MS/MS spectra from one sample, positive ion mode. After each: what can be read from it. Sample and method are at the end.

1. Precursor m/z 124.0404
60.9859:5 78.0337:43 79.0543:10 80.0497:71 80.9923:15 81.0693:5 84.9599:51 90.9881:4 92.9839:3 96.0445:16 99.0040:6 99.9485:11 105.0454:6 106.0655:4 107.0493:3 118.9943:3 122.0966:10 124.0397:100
C6H6NO2+; most likely C6H5NO2 as [M+H]+. No structure assigned. RT 20.0 min.
Peak assignments: 78.0337: C5H4N+ loss of CH2O2; 80.0497: C5H6N+ loss of CO2; 96.0445: C5H6NO+ loss of CO; 124.0397: precursor

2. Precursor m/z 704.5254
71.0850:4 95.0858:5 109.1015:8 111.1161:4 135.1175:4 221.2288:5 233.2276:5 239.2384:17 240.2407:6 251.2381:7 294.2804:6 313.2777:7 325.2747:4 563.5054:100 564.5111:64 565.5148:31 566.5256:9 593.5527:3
[M+H]+ of PE 33:1, C38H74NO8P (rule-based lipid annotation). Only the total of carbons and double bonds is known. RT 38.1 min.
Peak assignments: 95.0858: C7H11+; 109.1015: C8H13+; 233.2276: C17H29+; 239.2384: C16H31O+; 251.2381: C17H31O+; 294.2804: C19H36NO+; 325.2747: C20H37O3+; 563.5054: C36H67O4+; 564.5111: C32H71NO4P+

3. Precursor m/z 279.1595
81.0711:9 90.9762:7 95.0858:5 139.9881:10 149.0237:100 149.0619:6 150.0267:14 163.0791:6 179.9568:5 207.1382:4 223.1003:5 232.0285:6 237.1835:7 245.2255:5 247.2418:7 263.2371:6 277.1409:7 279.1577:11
C16H23O4+; most likely C16H22O4 as [M+H]+. No structure assigned. RT 41.7 min.
Peak assignments: 81.0711: C6H9+; 95.0858: C7H11+; 149.0237: C8H5O3+; 207.1382: C13H19O2+ loss of C3H4O2; 279.1577: precursor

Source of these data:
MS platform: maXis
Run type: blank
Dataset: Dataset Creation from GNPS Molcular Networking - Pseudomonas, streptomycetes, and Nocardia spp.
